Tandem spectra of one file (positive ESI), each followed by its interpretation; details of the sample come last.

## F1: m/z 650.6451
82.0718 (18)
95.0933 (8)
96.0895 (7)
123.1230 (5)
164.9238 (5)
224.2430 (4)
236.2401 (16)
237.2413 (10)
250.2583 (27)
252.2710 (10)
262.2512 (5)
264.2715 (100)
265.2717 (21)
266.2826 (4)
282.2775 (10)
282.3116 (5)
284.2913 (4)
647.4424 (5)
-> Lipid: Cer 18:1;O2/24:0 (C42H83NO3, [M+H]+). RT 455 s.
Annotated peaks: 264.2715 C18H34N+; 252.2710 C17H34N+; 236.2401 C16H30N+

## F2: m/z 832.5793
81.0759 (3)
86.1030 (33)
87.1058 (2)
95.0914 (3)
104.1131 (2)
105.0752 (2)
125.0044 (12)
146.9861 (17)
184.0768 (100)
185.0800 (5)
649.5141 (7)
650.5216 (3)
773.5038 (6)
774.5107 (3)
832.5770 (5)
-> C48H83NO8P+; most likely C48H82NO8P as [M+H]+. No structure assigned. Likely class: Glycerophospholipids. RT 365 s.
Annotated peaks: 184.0768 C12H10NO+; 146.9861 C4H4O4P+

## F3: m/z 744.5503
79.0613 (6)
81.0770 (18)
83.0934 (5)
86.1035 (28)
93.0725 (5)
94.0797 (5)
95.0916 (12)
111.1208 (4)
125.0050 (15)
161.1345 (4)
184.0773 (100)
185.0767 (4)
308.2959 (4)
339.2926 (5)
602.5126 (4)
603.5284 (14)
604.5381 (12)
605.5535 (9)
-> Composition C41H79NO8P+; not identified further. Likely class: Glycerophospholipids. RT 477 s.
Annotated peaks: 605.5535 C39H73O4+ loss of C2H6NO4P; 339.2926 C21H39O3+; 184.0773 C12H10NO+

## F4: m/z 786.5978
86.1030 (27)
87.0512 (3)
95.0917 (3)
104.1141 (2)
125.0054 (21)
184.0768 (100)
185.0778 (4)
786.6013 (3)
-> Composition C44H85NO8P+; not identified further. Likely class: Glycerophospholipids. RT 477 s.
Annotated peaks: 786.6013 precursor; 184.0768 C12H10NO+

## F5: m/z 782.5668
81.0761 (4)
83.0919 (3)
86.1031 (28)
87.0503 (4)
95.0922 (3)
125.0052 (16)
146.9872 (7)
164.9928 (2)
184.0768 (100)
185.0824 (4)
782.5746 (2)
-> Lipid PC 36:4 (C44H80NO8P, [M+H]+); chains and positions are not fixed. RT 513 s.
Annotated peaks: 782.5746 precursor; 184.0768 C12H10NO+

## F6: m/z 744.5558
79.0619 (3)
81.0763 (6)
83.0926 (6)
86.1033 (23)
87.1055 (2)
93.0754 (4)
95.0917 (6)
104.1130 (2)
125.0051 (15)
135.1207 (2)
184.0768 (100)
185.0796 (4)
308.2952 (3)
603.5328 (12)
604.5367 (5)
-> Composition C41H79NO8P+; not identified further. Likely class: Glycerophospholipids. RT 364 s.
Annotated peaks: 184.0768 C12H10NO+

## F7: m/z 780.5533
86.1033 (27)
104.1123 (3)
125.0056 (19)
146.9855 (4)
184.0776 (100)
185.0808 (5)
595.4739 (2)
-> Composition C42H80NNaO8P+; not identified further. Likely class: Glycerophospholipids. This ion alone may not settle the call. RT 316 s.
Annotated peaks: 184.0776 C12H10NO+; 146.9855 C4H4O4P+

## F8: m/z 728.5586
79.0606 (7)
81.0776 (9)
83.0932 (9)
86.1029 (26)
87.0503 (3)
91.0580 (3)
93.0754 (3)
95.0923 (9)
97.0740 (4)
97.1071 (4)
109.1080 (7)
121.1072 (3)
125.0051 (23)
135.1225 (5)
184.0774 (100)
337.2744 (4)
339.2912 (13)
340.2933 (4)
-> Composition C41H79NO7P+; not identified further. Likely class: Glycerophospholipids. RT 390 s.
Annotated peaks: 339.2912 C21H39O3+; 337.2744 C21H37O3+; 184.0774 C12H10NO+

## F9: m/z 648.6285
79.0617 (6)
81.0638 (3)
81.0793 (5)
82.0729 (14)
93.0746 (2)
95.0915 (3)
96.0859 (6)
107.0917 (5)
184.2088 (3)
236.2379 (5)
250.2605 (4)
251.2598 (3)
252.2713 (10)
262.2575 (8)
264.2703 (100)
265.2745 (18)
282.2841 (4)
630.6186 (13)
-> C42H82NO3+; most likely C42H81NO3 as [M+H]+. No structure assigned. Likely class: Sphingolipids. RT 434 s.
Annotated peaks: 630.6186 C42H80NO2+ loss of H2O; 264.2703 C18H34N+; 252.2713 C17H34N+; 236.2379 C16H30N+

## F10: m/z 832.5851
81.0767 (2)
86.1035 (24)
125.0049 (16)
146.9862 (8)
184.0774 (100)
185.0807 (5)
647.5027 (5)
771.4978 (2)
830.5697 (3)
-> C48H83NO8P+; most likely C48H82NO8P as [M+H]+. No structure assigned. Likely class: Glycerophospholipids. RT 335 s.
Annotated peaks: 184.0774 C12H10NO+; 146.9862 C4H4O4P+

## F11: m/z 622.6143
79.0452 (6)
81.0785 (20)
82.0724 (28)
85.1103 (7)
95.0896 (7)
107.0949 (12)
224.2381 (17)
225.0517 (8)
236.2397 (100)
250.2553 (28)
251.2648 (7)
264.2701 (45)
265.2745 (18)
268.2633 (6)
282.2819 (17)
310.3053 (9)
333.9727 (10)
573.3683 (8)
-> ceramide; Cer 40:1;O2; C40H79NO3; [M+H]+. Sum composition; the individual chains are not resolved. RT 436 s.
Annotated peaks: 282.2819 C18H36NO+; 268.2633 C17H34NO+; 264.2701 C18H34N+; 250.2553 C17H32N+; 236.2397 C16H30N+; 224.2381 C15H30N+

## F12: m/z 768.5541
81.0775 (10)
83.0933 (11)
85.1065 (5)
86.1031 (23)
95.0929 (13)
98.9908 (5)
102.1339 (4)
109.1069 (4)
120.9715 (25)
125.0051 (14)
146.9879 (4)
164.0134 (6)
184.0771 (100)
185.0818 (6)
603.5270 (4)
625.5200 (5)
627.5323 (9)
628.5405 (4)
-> Composition C43H79NO8P+; not identified further. Likely class: Glycerophospholipids. RT 432 s.
Annotated peaks: 628.5405 C37H75NO4P+ loss of C6H4O4; 184.0771 C12H10NO+

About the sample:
Organism or sample type: Mus musculus
Mass spectrometer: impact
Preparation in this study: Tissue homogenized in 50% methanol (aqueous) then 3:1 dichloromethane:methanol (organic); UHPLC C8 column, water/acetonitrile with 0.1% formic acid; Bruker Maxis Impact HD QTOF, positive mode, data-dependent MS/MS.
Treatment: Leishmania major infection
Extract: organic (dichloromethane:methanol 3:1)
Material: ear tissue, lesion-adjacent edge or matched edge
Time: 8 weeks post-infection
Title: Leishmania major ear infection Apr 2017
